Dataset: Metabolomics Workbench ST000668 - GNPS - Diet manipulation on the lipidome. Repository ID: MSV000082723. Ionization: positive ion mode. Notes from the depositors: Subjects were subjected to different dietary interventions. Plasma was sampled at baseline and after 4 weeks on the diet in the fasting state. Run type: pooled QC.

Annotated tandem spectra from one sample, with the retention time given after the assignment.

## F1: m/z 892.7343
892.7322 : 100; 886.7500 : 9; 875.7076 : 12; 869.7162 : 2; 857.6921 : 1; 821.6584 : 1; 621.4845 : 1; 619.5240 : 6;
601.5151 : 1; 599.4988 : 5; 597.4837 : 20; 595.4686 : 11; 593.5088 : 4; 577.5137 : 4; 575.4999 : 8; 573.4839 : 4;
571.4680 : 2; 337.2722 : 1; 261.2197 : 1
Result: [M+NH4]+ of TG 54:8, C57H94O6 (rule-based lipid annotation). Elutes at 9.7 min.
Peaks: 892.7322 C57H98NO6+ precursor; 875.7076 C57H95O6+; 821.6584 C53H89O6+; 621.4845 C41H65O4+; 619.5240 C39H71O5+; 601.5151 C39H69O4+; 599.4988 C39H67O4+; 597.4837 C39H65O4+; 595.4686 C39H63O4+; 593.5088 C37H69O5+; 577.5137 C37H69O4+; 575.4999 C37H67O4+; 573.4839 C37H65O4+; 571.4680 C37H63O4+; 337.2722 C21H37O3+; 261.2197 C18H29O+

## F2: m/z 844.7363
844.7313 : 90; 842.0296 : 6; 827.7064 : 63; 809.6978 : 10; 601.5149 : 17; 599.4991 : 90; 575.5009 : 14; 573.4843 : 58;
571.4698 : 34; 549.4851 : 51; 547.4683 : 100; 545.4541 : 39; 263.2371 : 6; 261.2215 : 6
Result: Lipid: TG 50:4 (C53H94O6, [M+NH4]+). Elutes at 10.0 min.
Peaks: 844.7313 C53H98NO6+ precursor; 827.7064 C53H95O6+; 809.6978 C53H93O5+; 601.5149 C39H69O4+; 599.4991 C39H67O4+; 575.5009 C37H67O4+; 573.4843 C37H65O4+; 571.4698 C37H63O4+; 549.4851 C35H65O4+; 547.4683 C35H63O4+; 545.4541 C35H61O4+; 263.2371 C18H31O+; 261.2215 C18H29O+

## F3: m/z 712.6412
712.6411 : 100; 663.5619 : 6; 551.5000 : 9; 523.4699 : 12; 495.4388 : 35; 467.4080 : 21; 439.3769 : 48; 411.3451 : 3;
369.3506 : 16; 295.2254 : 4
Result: [M+NH4]+ of TG 40:0, C43H82O6 (rule-based lipid annotation). Elutes at 9.5 min.
Peaks: 712.6411 C43H86NO6+ precursor; 551.5000 C35H67O4+; 523.4699 C33H63O4+; 495.4388 C31H59O4+; 467.4080 C29H55O4+; 439.3769 C27H51O4+; 411.3451 C25H47O4+; 369.3506 C27H45+; 295.2254 C18H31O3+

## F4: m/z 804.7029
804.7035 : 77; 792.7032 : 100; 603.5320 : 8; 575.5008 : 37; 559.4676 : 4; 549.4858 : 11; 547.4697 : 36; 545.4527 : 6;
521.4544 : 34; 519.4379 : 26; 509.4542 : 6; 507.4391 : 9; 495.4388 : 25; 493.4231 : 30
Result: Ion formula C50H94NO6+; adduct and structure open. Estimated probability 0.99. Elutes at 9.8 min.
Peaks: 804.7035 C50H94NO6+ precursor; 603.5320 C39H71O4+; 575.5008 C37H67O4+; 559.4676 C36H63O4+; 549.4858 C35H65O4+; 547.4697 C35H63O4+; 545.4527 C35H61O4+; 521.4544 C33H61O4+; 519.4379 C33H59O4+; 509.4542 C32H61O4+; 507.4391 C32H59O4+; 495.4388 C31H59O4+; 493.4231 C31H57O4+

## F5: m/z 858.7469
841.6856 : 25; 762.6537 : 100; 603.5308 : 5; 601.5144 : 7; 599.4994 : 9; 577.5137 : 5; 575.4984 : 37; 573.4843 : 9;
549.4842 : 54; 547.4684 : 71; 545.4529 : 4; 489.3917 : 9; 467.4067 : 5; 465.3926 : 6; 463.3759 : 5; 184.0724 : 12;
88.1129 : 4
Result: Lipid: TG 51:4 (C54H96O6, [M+NH4]+). Elutes at 9.5 min.
Peaks: 603.5308 C39H71O4+; 601.5144 C39H69O4+; 599.4994 C39H67O4+; 577.5137 C37H69O4+; 575.4984 C37H67O4+; 573.4843 C37H65O4+; 549.4842 C35H65O4+; 547.4684 C35H63O4+; 545.4529 C35H61O4+; 489.3917 C31H53O4+; 467.4067 C29H55O4+; 465.3926 C29H53O4+; 463.3759 C29H51O4+; 88.1129 C5H14N+

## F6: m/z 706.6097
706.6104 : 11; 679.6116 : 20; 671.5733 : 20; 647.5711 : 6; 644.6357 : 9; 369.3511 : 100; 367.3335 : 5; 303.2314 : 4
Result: Lipid CE 20:4;O (C47H76O3, [M+NH4]+); chains and positions are not fixed. Estimated probability 0.95. Elutes at 9.3 min.
Peaks: 706.6104 C47H80NO3+ precursor; 671.5733 C47H75O2+; 647.5711 C45H75O2+; 369.3511 C27H45+; 367.3335 C27H43+; 303.2314 C20H31O2+

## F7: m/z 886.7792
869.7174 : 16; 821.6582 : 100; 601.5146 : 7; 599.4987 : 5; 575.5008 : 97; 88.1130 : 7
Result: [M+NH4]+ of TG 53:4, C56H100O6 (rule-based lipid annotation). Elutes at 9.7 min.
Peaks: 601.5146 C39H69O4+; 599.4987 C39H67O4+; 575.5008 C37H67O4+; 88.1130 C5H14N+

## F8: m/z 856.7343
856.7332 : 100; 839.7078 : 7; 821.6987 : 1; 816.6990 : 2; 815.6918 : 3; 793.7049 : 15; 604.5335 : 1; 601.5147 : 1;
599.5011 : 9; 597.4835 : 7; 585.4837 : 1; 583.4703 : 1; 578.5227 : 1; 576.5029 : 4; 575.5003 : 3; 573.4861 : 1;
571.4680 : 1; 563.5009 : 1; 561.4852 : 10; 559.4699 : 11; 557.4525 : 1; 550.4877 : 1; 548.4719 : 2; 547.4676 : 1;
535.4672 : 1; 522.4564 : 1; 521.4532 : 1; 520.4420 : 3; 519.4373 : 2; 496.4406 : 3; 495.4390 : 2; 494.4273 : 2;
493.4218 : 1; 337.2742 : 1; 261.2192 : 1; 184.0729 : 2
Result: Level 3: TG 51:5 | C54H94O6 | [M+NH4]+. Elutes at 9.9 min.
Peaks: 856.7332 C54H98NO6+ precursor; 839.7078 C54H95O6+; 821.6987 C54H93O5+; 793.7049 C53H93O4+; 604.5335 C38H70NO4+; 601.5147 C39H69O4+; 599.5011 C39H67O4+; 597.4835 C39H65O4+; 585.4837 C38H65O4+; 583.4703 C38H63O4+; 575.5003 C37H67O4+; 573.4861 C37H65O4+; 571.4680 C37H63O4+; 563.5009 C36H67O4+; 561.4852 C36H65O4+; 559.4699 C36H63O4+; 557.4525 C36H61O4+; 547.4676 C35H63O4+; 535.4672 C34H63O4+; 521.4532 C33H61O4+; 519.4373 C33H59O4+; 495.4390 C31H59O4+; 493.4218 C31H57O4+; 337.2742 C21H37O3+; 261.2192 C18H29O+

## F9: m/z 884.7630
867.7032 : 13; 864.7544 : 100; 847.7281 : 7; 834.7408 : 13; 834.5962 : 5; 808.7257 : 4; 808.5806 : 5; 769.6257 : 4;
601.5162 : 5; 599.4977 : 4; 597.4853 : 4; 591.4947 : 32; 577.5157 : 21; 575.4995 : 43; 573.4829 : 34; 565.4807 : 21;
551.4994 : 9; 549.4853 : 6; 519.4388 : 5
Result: triacylglycerol; TG 53:5; C56H98O6; [M+NH4]+. Elutes at 9.6 min.
Peaks: 601.5162 C39H69O4+; 599.4977 C39H67O4+; 597.4853 C39H65O4+; 591.4947 C37H67O5+; 577.5157 C37H69O4+; 575.4995 C37H67O4+; 573.4829 C37H65O4+; 565.4807 C35H65O5+; 551.4994 C35H67O4+; 549.4853 C35H65O4+; 519.4388 C33H59O4+

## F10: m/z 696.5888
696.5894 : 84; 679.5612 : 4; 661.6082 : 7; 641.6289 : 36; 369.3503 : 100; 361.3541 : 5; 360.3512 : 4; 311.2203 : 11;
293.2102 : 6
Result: Likely formula C45H74O4 ([M+NH4]+, ion C45H78NO4+). Likely class: Steroids and steroid derivatives. Estimated probability 0.90. Elutes at 9.3 min.
Peaks: 696.5894 C45H78NO4+ precursor; 679.5612 C45H75O4+; 369.3503 C27H45+; 311.2203 C18H31O4+; 293.2102 C18H29O3+
